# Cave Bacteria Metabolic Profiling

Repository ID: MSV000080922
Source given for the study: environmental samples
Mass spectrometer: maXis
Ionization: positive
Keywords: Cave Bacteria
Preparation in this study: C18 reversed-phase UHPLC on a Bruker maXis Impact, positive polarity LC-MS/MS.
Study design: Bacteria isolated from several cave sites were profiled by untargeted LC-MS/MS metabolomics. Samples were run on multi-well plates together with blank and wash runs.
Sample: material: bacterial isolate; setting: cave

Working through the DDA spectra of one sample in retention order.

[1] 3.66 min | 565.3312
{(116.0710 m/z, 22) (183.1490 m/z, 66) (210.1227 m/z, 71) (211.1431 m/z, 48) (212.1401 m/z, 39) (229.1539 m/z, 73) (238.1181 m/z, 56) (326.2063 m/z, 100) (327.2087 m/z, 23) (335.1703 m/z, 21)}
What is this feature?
C27H45N6O7+; most likely C27H44N6O7 as [M+H]+. No structure assigned. (p = 0.95).
Peaks: 116.0710: C5H10NO2+ | 183.1490: C10H19N2O+ | 210.1227: C10H16N3O2+ | 211.1431: C11H19N2O2+ | 212.1401: C10H18N3O2+ | 229.1539: C11H21N2O3+ | 238.1181: C11H16N3O3+

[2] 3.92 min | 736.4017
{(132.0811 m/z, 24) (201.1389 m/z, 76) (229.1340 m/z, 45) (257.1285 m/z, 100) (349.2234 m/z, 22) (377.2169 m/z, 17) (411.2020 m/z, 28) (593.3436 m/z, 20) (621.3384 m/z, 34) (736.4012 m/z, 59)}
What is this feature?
C38H54N7O8+; most likely C38H53N7O8 as [M+H]+. No structure assigned. (p = 0.94).
Peaks: 132.0811: C9H10N+ | 201.1389: C13H17N2+ | 229.1340: C14H17N2O+ | 257.1285: C15H17N2O2+ | 736.4012: C38H54N7O8+ (precursor)

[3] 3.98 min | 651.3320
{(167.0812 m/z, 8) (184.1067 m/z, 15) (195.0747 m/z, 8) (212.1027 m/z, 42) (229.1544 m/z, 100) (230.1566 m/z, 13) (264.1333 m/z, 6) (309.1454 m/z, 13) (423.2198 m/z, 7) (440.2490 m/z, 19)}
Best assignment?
C30H47N6O10+; most likely C30H46N6O10 as [M+H]+. No structure assigned. (p = 0.94).
Peaks: 167.0812: C8H11N2O2+ | 212.1027: C9H14N3O3+ | 229.1544: C11H21N2O3+

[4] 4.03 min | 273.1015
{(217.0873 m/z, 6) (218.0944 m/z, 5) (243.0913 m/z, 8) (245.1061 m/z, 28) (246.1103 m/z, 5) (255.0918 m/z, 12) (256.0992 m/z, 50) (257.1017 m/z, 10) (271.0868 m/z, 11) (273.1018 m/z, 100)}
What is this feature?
C18H13N2O+; most likely C18H12N2O as [M+H]+. No structure assigned. (p = 0.91).
Chance of each structure for C18H12N2O [M+H]+: 5,7-dihydroindolo[2,3-b]carbazol-6-ol, Oc1c2[nH]c3ccccc3c2cc2c1[nH]c1ccccc12 0.34 | 3-(quinolin-4-ylmethylidene)-1H-indol-2-one, O=C1Nc2ccccc2C1=Cc1ccnc2ccccc12 0.08 | none of these 0.58
Peaks: 218.0944: C16H12N+ | 243.0913: C17H11N2+ | 245.1061: C17H13N2+ | 255.0918: C18H11N2+ | 273.1018: C18H13N2O+ (precursor)

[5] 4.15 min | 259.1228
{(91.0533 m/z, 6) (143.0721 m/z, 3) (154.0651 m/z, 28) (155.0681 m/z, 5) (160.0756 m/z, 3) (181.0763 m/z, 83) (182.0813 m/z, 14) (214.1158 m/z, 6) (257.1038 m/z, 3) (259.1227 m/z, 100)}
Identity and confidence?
C18H15N2+; most likely C18H14N2 as [M+H]+. No structure assigned. (p = 0.94).
Chance of each structure for C18H14N2 [M+H]+: 1-benzyl-9H-pyrido[3,4-b]indole, c1ccc(Cc2nccc3c2[nH]c2ccccc23)cc1 0.16 | Marinoquinoline C, c1ccc(Cc2nc3ccccc3c3cc[nH]c23)cc1 0.07 | none of these 0.77
Peaks: 91.0533: C7H7+ | 154.0651: C11H8N+ | 181.0763: C12H9N2+ | 259.1227: C18H15N2+ (precursor)

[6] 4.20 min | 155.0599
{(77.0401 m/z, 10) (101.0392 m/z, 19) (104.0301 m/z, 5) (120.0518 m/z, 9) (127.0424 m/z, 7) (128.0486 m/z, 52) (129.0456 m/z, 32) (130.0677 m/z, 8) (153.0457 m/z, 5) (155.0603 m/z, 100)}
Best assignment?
C10H7N2+; most likely C10H6N2 as [M+H]+. No structure assigned. (p = 0.93).
Peaks: 77.0401: C6H5+ | 101.0392: C8H5+ | 128.0486: C9H6N+ | 129.0456: C8H5N2+ | 155.0603: C10H7N2+ (precursor)

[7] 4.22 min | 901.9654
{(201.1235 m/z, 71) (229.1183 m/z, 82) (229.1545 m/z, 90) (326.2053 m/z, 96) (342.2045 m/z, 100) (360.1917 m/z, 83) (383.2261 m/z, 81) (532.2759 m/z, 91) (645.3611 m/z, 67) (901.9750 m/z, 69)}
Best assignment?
Unknown.

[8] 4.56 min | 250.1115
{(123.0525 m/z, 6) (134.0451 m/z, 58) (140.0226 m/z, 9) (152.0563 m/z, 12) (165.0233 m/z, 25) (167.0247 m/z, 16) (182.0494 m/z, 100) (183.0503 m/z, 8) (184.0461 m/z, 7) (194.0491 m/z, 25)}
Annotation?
C11H16N5S+; most likely C11H15N5S as [M+H]+. No structure assigned. Likely class: Imidazopyrimidines. (p = 0.93).
Chance of each structure for C11H15N5S [M+H]+: N-(3-methylbut-2-enyl)-2-methylsulfanyl-7H-purin-6-amine, CSc1nc(NCC=C(C)C)c2[nH]cnc2n1 0.34 | none of these 0.66
Peaks: 134.0451: C5H4N5+ | 165.0233: C6H5N4S+ | 182.0494: C6H8N5S+ | 194.0491: C7H8N5S+

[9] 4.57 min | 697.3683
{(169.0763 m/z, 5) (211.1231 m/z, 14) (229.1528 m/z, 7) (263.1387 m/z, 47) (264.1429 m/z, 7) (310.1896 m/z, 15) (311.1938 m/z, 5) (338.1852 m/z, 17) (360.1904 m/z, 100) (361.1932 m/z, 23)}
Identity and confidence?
Unknown.

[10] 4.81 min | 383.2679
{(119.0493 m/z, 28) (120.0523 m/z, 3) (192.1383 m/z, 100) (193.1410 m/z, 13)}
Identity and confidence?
Ion formula C24H35N2O2+; adduct and structure open. Likely class: Benzene and substituted derivatives. (p = 1.00).
Peaks: 119.0493: C8H7O+ | 192.1383: C12H18NO+

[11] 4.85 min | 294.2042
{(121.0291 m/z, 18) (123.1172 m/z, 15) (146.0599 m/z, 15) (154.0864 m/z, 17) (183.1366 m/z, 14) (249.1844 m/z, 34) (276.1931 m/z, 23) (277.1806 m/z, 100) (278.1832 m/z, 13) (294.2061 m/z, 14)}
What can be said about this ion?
Ion formula probably C17H28NO3+. (p = 0.60).
Peaks: 121.0291: C7H5O2+ | 123.1172: C9H15+ | 146.0599: C9H8NO+ | 154.0864: C8H12NO2+ | 183.1366: C11H19O2+ | 249.1844: C16H25O2+ | 276.1931: C17H26NO2+ | 277.1806: C17H25O3+ | 294.2061: C17H28NO3+ (precursor)

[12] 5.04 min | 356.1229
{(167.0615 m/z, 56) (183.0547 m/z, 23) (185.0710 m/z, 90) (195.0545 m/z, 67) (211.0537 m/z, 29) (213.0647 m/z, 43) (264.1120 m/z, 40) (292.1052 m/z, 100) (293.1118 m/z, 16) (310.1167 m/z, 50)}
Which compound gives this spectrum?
C18H18N3O5+; most likely C18H17N3O5 as [M+H]+. No structure assigned. (p = 0.90).
Chance of each structure for C18H17N3O5 [M+H]+: CC(C)C(NC(=O)c1nc(C(=O)O)cc2c1[nH]c1ccccc12)C(=O)O (in silico) 0.21 | none of these 0.79
Peaks: 167.0615: C11H7N2+ | 183.0547: C11H7N2O+ | 185.0710: C11H9N2O+ | 195.0545: C12H7N2O+ | 213.0647: C12H9N2O2+ | 264.1120: C16H14N3O+ | 310.1167: C17H16N3O3+

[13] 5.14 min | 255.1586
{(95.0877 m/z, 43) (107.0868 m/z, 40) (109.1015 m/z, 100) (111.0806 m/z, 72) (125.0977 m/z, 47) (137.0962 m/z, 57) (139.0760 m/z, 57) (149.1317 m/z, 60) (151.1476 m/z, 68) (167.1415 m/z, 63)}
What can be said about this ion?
Ion formula C14H23O4+; adduct and structure open. (p = 1.00).
Peaks: 107.0868: C8H11+ | 109.1015: C8H13+ | 111.0806: C7H11O+ | 125.0977: C8H13O+ | 137.0962: C9H13O+ | 139.0760: C8H11O2+ | 149.1317: C11H17+ | 151.1476: C11H19+ | 167.1415: C11H19O+

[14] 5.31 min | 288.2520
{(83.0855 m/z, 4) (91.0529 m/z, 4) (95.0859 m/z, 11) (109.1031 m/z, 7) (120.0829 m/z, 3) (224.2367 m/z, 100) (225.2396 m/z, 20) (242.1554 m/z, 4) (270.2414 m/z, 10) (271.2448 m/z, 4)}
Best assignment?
C16H34NO3+; most likely C16H33NO3 as [M+H]+. No structure assigned. (p = 0.94).
Chance of each structure for C16H33NO3 [M+H]+: CCCCCCCCCCCCCC(O)C(N)C(=O)O (in silico) 0.08 | NC(CCCCCCCCCCCCCCO)C(=O)O (in silico) 0.05 | none of these 0.87
Peaks: 83.0855: C6H11+ | 91.0529: C7H7+ | 95.0859: C7H11+ | 224.2367: C15H30N+ | 270.2414: C16H32NO2+

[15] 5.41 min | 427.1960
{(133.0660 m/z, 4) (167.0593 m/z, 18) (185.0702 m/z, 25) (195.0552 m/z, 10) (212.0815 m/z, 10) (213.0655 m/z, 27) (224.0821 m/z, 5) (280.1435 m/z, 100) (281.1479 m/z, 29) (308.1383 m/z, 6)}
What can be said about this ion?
C22H27N4O5+; most likely C22H26N4O5 as [M+H]+. No structure assigned. Likely class: Carboxylic acids and derivatives. (p = 0.94).
Chance of each structure for C22H26N4O5 [M+H]+: CC(C)CC(NC(=O)c1cc2c(cn1)[nH]c1ccccc12)C(=O)NC(C(=O)O)C(C)O 0.30 | CCC(C)C(NC(=O)c1cc2c(cn1)[nH]c1ccccc12)C(=O)NC(C(=O)O)C(C)O 0.29 | none of these 0.41
Peaks: 133.0660: C9H9O+ | 167.0593: C11H7N2+ | 185.0702: C11H9N2O+ | 195.0552: C12H7N2O+ | 212.0815: C12H10N3O+ | 213.0655: C12H9N2O2+ | 224.0821: C13H10N3O+ | 280.1435: C17H18N3O+ | 308.1383: C18H18N3O2+

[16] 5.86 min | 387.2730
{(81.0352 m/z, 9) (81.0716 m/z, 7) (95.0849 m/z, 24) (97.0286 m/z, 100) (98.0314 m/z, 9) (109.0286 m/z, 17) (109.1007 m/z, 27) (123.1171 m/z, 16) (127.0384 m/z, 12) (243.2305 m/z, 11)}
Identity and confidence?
Ion formula C21H39O6+; adduct and structure open. (p = 0.93).
Peaks: 81.0352: C5H5O+ | 81.0716: C6H9+ | 95.0849: C7H11+ | 97.0286: C5H5O2+ | 109.0286: C6H5O2+ | 109.1007: C8H13+ | 123.1171: C9H15+ | 127.0384: C6H7O3+ | 243.2305: C15H31O2+

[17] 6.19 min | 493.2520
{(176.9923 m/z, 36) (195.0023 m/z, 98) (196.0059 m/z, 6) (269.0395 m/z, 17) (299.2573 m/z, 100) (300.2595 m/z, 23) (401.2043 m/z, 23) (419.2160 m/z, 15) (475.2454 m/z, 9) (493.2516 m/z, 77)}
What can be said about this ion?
Lipid LPG 15:0 (C21H43O9P, [M+Na]+); chains and positions are not fixed. (p = 0.90).
Peaks: 176.9923: C3H7NaO5P+ | 195.0023: C3H9NaO6P+ | 299.2573: C18H35O3+ | 475.2454: C21H41NaO8P+ | 493.2516: C21H43NaO9P+ (precursor)

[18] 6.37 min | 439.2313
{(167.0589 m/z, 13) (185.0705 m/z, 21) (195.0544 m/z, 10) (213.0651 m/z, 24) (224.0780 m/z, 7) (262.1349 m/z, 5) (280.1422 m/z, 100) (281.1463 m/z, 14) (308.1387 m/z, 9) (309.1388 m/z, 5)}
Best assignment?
C24H31N4O4+; most likely C24H30N4O4 as [M+H]+. No structure assigned. Likely class: Carboxylic acids and derivatives. (p = 0.96).
Peaks: 167.0589: C11H7N2+ | 185.0705: C11H9N2O+ | 195.0544: C12H7N2O+ | 213.0651: C12H9N2O2+ | 262.1349: C17H16N3+ | 280.1422: C17H18N3O+ | 308.1387: C18H18N3O2+ | 309.1388: C22H17N2+

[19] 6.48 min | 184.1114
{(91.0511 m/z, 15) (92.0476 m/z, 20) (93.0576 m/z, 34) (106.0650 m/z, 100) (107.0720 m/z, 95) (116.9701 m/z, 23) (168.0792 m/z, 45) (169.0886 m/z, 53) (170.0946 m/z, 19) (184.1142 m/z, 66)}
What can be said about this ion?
C13H14N+; most likely C13H13N as [M+H]+. No structure assigned. (p = 0.94).
Chance of each structure for C13H13N [M+H]+: 3-Methyl-N-phenylaniline, Cc1cccc(Nc2ccccc2)c1 0.41 | 4-methyl-N-phenylaniline, Cc1ccc(Nc2ccccc2)cc1 0.09 | N-Methyldiphenylamine, CN(c1ccccc1)c1ccccc1 0.04 | none of these 0.46
Peaks: 92.0476: C6H6N+ | 106.0650: C7H8N+ | 168.0792: C12H10N+

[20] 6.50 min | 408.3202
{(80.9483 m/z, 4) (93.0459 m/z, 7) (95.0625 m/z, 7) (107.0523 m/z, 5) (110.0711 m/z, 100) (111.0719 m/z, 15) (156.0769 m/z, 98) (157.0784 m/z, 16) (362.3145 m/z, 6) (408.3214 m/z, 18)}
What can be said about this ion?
C23H42N3O3+; most likely C23H41N3O3 as [M+H]+. No structure assigned. Likely class: Carboxylic acids and derivatives. (p = 0.96).
Chance of each structure for C23H41N3O3 [M+H]+: CCCCCCCCCCCCCCCCC(=O)NC(Cc1ncc[nH]1)C(=O)O 0.25 | 2-(heptadecanoylamino)-3-(1H-imidazol-5-yl)propanoic acid, CCCCCCCCCCCCCCCCC(=O)NC(Cc1cnc[nH]1)C(=O)O (in silico) 0.13 | none of these 0.62
Peaks: 93.0459: C5H5N2+ | 110.0711: C5H8N3+ | 156.0769: C6H10N3O2+ | 362.3145: C22H40N3O+ | 408.3214: C23H42N3O3+ (precursor)

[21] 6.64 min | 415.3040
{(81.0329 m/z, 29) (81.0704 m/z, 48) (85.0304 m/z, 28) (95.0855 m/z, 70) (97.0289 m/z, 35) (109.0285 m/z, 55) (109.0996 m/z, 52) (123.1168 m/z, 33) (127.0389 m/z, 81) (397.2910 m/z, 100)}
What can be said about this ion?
Ion formula C23H43O6+; adduct and structure open. (p = 0.99).
Peaks: 81.0329: C5H5O+ | 81.0704: C6H9+ | 95.0855: C7H11+ | 97.0289: C5H5O2+ | 109.0285: C6H5O2+ | 109.0996: C8H13+ | 123.1168: C9H15+ | 127.0389: C6H7O3+ | 397.2910: C23H41O5+

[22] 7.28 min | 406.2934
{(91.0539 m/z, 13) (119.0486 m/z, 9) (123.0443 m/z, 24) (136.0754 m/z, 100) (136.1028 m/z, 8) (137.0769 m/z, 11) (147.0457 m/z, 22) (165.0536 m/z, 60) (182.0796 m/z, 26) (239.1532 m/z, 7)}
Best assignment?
Tentative: Tyr-C15:0 (C24H39NO4, [M+H]+), CCCCCCCCCCCCCCC(=O)NC(Cc1ccc(O)cc1)C(=O)O, or a close isomer. The spectrum does not place double bonds or branches. Belongs to Organic acids and derivatives > Carboxylic acids and derivatives.
Peaks: 91.0539: C7H7+ | 119.0486: C8H7O+ | 123.0443: C7H7O2+ | 136.0754: C8H10NO+ | 147.0457: C9H7O2+ | 165.0536: C9H9O3+ | 182.0796: C9H12NO3+

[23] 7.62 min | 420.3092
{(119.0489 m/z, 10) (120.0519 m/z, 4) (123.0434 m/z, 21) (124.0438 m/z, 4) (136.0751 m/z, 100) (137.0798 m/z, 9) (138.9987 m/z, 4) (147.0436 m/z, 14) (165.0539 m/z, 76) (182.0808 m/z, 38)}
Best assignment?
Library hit: Tyr-C16:0; C25H41NO4; [M+H]+; CCCCCCCCCCCCCCCC(=O)NC(Cc1ccc(O)cc1)C(=O)O. Branching and double-bond position are not determined by this spectrum. Compound class: Organic acids and derivatives > Carboxylic acids and derivatives.
Peaks: 119.0489: C8H7O+ | 123.0434: C7H7O2+ | 136.0751: C8H10NO+ | 147.0436: C9H7O2+ | 165.0539: C9H9O3+ | 182.0808: C9H12NO3+

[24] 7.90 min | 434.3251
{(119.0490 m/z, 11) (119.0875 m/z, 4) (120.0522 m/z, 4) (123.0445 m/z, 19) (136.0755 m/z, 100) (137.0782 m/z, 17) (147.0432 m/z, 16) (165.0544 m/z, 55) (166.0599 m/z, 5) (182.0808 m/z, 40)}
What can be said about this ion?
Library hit: CCCCCCCCCCCCCCCCC(=O)NC(Cc1ccc(O)cc1)C(=O)O; C26H43NO4; [M+H]+. The spectrum does not place double bonds or branches.
Peaks: 119.0490: C8H7O+ | 123.0445: C7H7O2+ | 136.0755: C8H10NO+ | 147.0432: C9H7O2+ | 165.0544: C9H9O3+ | 182.0808: C9H12NO3+

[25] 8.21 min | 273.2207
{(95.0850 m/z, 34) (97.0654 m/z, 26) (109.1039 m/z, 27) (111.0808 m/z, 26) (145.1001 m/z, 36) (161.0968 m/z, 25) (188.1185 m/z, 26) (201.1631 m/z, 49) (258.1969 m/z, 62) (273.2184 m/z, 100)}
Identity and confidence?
Ion formula C19H29O+; adduct and structure open. (p = 1.00).
Peaks: 95.0850: C7H11+ | 97.0654: C6H9O+ | 111.0808: C7H11O+ | 145.1001: C11H13+ | 161.0968: C11H13O+ | 201.1631: C15H21+ | 273.2184: C19H29O+ (precursor)

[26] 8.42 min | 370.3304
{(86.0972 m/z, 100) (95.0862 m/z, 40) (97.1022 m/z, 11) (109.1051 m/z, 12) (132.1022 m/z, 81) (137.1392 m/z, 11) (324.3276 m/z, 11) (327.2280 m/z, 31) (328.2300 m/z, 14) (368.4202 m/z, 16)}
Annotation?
Ion formula C22H44NO3+; adduct and structure open. (p = 0.98).
Peaks: 86.0972: C5H12N+ | 95.0862: C7H11+ | 97.1022: C7H13+ | 132.1022: C6H14NO2+ | 324.3276: C21H42NO+

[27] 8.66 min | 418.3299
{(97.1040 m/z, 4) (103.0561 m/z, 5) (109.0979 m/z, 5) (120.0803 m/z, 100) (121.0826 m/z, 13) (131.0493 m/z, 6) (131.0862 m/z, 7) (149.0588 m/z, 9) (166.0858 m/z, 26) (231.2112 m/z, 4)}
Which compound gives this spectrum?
Formula C26H43NO3, ion [M+H]+. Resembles Phe-C17:0 (CCCCCCCCCCCCCCCCC(=O)NC(Cc1ccccc1)C(=O)O) but not peak for peak; possibly an isomer. Branching and double-bond position are not determined by this spectrum.
Peaks: 120.0803: C8H10N+ | 131.0493: C9H7O+ | 149.0588: C9H9O2+ | 166.0858: C9H12NO2+

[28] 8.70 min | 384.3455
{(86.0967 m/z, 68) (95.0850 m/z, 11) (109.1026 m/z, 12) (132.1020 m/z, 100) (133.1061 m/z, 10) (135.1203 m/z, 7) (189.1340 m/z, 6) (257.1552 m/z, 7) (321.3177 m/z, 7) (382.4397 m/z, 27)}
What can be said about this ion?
C23H46NO3+; most likely C23H45NO3 as [M+H]+. No structure assigned. Likely class: Carboxylic acids and derivatives. (p = 0.95).
Peaks: 86.0967: C5H12N+ | 95.0850: C7H11+ | 109.1026: C8H13+ | 132.1020: C6H14NO2+ | 321.3177: C22H41O+
